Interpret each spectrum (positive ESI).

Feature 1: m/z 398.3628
81.0697 <2> 90.0549 <100>(C3H8NO2+) 91.0582 <3> 95.0856 <4>(C7H11+) 97.1010 <2> 104.0702 <35>(C4H10NO2+) 109.1003 <3> 118.0862 <17>(C5H12NO2+) 396.3462 <7> 398.3623 <50>(C24H48NO3+ precursor)
Identity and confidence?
Ion formula C24H48NO3+; adduct and structure open. Class: Carboxylic acids and derivatives. (p = 1.00). It comes off at 1025 s.

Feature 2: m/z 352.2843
67.0547 <1>(C5H7+) 69.0699 <1>(C5H9+) 71.0856 <1>(C5H11+) 81.0701 <2>(C6H9+) 83.0859 <1>(C6H11+) 85.1014 <1>(C6H13+) 86.0601 <1>(C4H8NO+) 93.0695 <1>(C7H9+) 95.0490 <1>(C6H7O+) 95.0855 <2>(C7H11+)
97.1008 <1>(C7H13+) 98.0603 <2>(C5H8NO+) 109.1013 <1>(C8H13+) 110.0600 <1>(C6H8NO+) 111.0436 <1>(C6H7O2+) 112.0760 <1>(C6H10NO+) 114.0549 <6>(C5H8NO2+) 115.0582 <1> 121.0285 <1>(C7H5O2+) 123.0434 <1>(C7H7O2+)
123.1161 <1>(C9H15+) 124.0756 <2>(C7H10NO+) 126.0546 <30>(C6H8NO2+) 127.0579 <2> 128.0707 <1>(C6H10NO2+) 140.0336 <1>(C6H6NO3+) 140.0704 <6>(C7H10NO2+) 141.0737 <1> 152.0704 <14>(C8H10NO2+) 153.0737 <1>
154.0856 <1>(C8H12NO2+ (loss of C13H26O)) 166.0858 <2>(C9H12NO2+ (loss of C12H26O)) 180.1016 <1>(C10H14NO2+ (loss of C11H24O)) 334.2743 <1>(C21H36NO2+ (loss of H2O)) 350.2685 <1> 352.2841 <100>(C21H38NO3+ precursor)
What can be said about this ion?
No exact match. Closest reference: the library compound, CCCCCCCCCCCCCC(=O)c1c(O)c(C)n(C)c1O ([M+H]+ 338.2690), shifted by +14.0157 (+CH2). Likely C21H37NO3, observed as [M+H]+. Probably one more CH2 (methylated form or homolog); the site is not known. It comes off at 1026 s.

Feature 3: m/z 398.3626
71.0853 <1> 81.0699 <2> 83.0853 <1> 85.1013 <2> 90.0548 <100>(C3H8NO2+) 91.0579 <3> 95.0857 <4> 97.1009 <2> 104.0704 <37>(C4H10NO2+) 105.0732 <2>
109.1006 <2> 118.0859 <16>(C5H12NO2+) 396.3473 <5> 398.3625 <50>(C24H48NO3+ precursor)
Identity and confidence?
Ion formula C24H48NO3+; adduct and structure open. (p = 1.00). It comes off at 1027 s.

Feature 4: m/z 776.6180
86.0962 <3> 104.0704 <21>(C4H10NO2+) 118.0858 <24>(C5H12NO2+) 124.9994 <3> 168.0773 <2> 184.0726 <100>(C5H15NO4P+) 185.0760 <7> 186.0769 <1> 384.3464 <27>(C23H46NO3+) 385.3499 <4>
392.3131 <14>(C24H42NO3+) 393.3164 <3> 396.3467 <17>(C24H46NO3+) 397.3488 <2> 398.3622 <3> 406.3288 <18>(C25H44NO3+) 407.3323 <5> 408.3347 <1> 410.3625 <2> 773.5899 <3>
774.6003 <4> 776.6153 <11>(C43H87NO8P+ precursor)
Which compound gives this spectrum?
[M+H]+ of PC 35:0, C43H86NO8P (rule-based lipid annotation). It comes off at 1031 s.

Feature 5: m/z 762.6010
86.0963 <1> 90.0551 <6>(C3H8NO2+) 104.0704 <40>(C4H10NO2+) 118.0858 <62>(C5H12NO2+) 119.0888 <1> 124.9993 <2> 168.0777 <2> 184.0727 <57>(C5H15NO4P+) 185.0760 <3> 352.3207 <3>
366.3004 <3> 378.2964 <1> 384.3463 <100>(C23H46NO3+) 385.3500 <11> 398.3625 <10>(C24H48NO3+) 399.3657 <2> 406.3291 <1> 760.6202 <2> 762.5992 <6>(C42H85NO8P+ precursor)
What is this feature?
phosphatidylcholine; PC 34:0; C42H84NO8P; [M+H]+. Only the total of carbons and double bonds is known. It comes off at 1033 s.

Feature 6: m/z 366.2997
67.0545 <1> 69.0702 <1>(C5H9+) 71.0857 <1>(C5H11+) 79.0541 <1> 81.0699 <2>(C6H9+) 83.0857 <1>(C6H11+) 85.1011 <1>(C6H13+) 86.0602 <2>(C4H8NO+) 93.0698 <1> 95.0491 <1>(C6H7O+)
95.0854 <3>(C7H11+) 97.1010 <1>(C7H13+) 98.0600 <3>(C5H8NO+) 109.0283 <1>(C6H5O2+) 109.1011 <2>(C8H13+) 110.0599 <1>(C6H8NO+) 111.0439 <1> 112.0757 <1>(C6H10NO+) 114.0547 <12>(C5H8NO2+) 115.0579 <1>
121.0284 <2>(C7H5O2+) 123.0437 <1>(C7H7O2+) 123.1165 <1>(C9H15+) 124.0755 <4>(C7H10NO+) 126.0545 <42>(C6H8NO2+) 127.0582 <3> 128.0699 <1>(C6H10NO2+) 140.0702 <9>(C7H10NO2+) 152.0701 <24>(C8H10NO2+) 153.0738 <2>
154.0856 <2>(C8H12NO2+) 166.0858 <3>(C9H12NO2+) 180.1014 <2>(C10H14NO2+ (loss of C12H26O)) 194.1171 <1>(C11H16NO2+ (loss of C11H24O)) 348.2893 <2>(C22H38NO2+ (loss of H2O)) 366.3000 <100>(C22H40NO3+ precursor)
Best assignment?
[M+H]+ of C22H39NO3; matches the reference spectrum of CCCCCCCCCCCCCCCC(=O)c1c(O)c(C)n(C)c1O. The spectrum does not place double bonds or branches. It comes off at 1033 s.

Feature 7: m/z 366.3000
67.0546 <1> 69.0702 <1>(C5H9+) 71.0857 <1>(C5H11+) 79.0544 <1> 81.0700 <2>(C6H9+) 83.0857 <1>(C6H11+) 85.1013 <1>(C6H13+) 86.0602 <1>(C4H8NO+) 93.0698 <1> 95.0492 <1>(C6H7O+)
95.0856 <3>(C7H11+) 97.1011 <1>(C7H13+) 98.0602 <3>(C5H8NO+) 109.0283 <1>(C6H5O2+) 109.1011 <2>(C8H13+) 110.0602 <1>(C6H8NO+) 111.0440 <1> 112.0755 <1>(C6H10NO+) 114.0548 <11>(C5H8NO2+) 121.0283 <1>(C7H5O2+)
123.0442 <1>(C7H7O2+) 124.0755 <3>(C7H10NO+) 126.0546 <40>(C6H8NO2+) 127.0581 <3> 128.0701 <2>(C6H10NO2+) 140.0703 <9>(C7H10NO2+) 141.0740 <1> 152.0702 <22>(C8H10NO2+) 153.0738 <2> 154.0857 <2>(C8H12NO2+)
166.0859 <3>(C9H12NO2+) 168.1017 <1> 180.1018 <1>(C10H14NO2+ (loss of C12H26O)) 194.1171 <1>(C11H16NO2+ (loss of C11H24O)) 348.2898 <2>(C22H38NO2+ (loss of H2O)) 366.3002 <100>(C22H40NO3+ precursor)
Which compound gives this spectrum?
[M+H]+ of C22H39NO3; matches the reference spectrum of CCCCCCCCCCCCCCCC(=O)c1c(O)c(C)n(C)c1O. Chain isomers are possible. It comes off at 1035 s.

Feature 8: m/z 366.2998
71.0855 <1>(C5H11+) 79.0543 <1> 81.0699 <3>(C6H9+) 83.0856 <2>(C6H11+) 85.1011 <2>(C6H13+) 86.0600 <2>(C4H8NO+) 95.0854 <4>(C7H11+) 97.0284 <2>(C5H5O2+) 97.1009 <1>(C7H13+) 98.0600 <1>(C5H8NO+)
100.0756 <1> 109.0281 <1>(C6H5O2+) 109.0644 <1> 109.1011 <2>(C8H13+) 110.0598 <5>(C6H8NO+) 112.0754 <3>(C6H10NO+) 114.0547 <5>(C5H8NO2+) 123.0437 <1>(C7H7O2+) 123.1164 <1>(C9H15+) 124.0754 <3>(C7H10NO+)
125.0230 <1> 125.0593 <1> 126.0545 <20>(C6H8NO2+) 127.0592 <2> 128.0701 <8>(C6H10NO2+) 138.0546 <2>(C7H8NO2+) 138.0911 <2>(C8H12NO+) 140.0701 <25>(C7H10NO2+) 141.0736 <2> 152.0701 <10>(C8H10NO2+)
154.0858 <2>(C8H12NO2+) 166.0856 <13>(C9H12NO2+) 167.0892 <1> 320.2944 <2>(C21H38NO+ (loss of CH2O2)) 348.2894 <3>(C22H38NO2+ (loss of H2O)) 366.3002 <100>(C22H40NO3+ precursor)
Which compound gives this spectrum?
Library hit: CCCCCCCCCCCCCCCC(=O)c1c(O)c(C)n(C)c1O; C22H39NO3; [M+H]+. Chain isomers are possible. It comes off at 1037 s.

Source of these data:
Organism or sample type: Melophlus (sponge)
Run details: setting: Guam; material: frozen sponge tissue; method: C18 reversed phase, positive ESI, Bruker ImpactII Qq-TOF; extract: dichloromethane-methanol (1:1)
Project: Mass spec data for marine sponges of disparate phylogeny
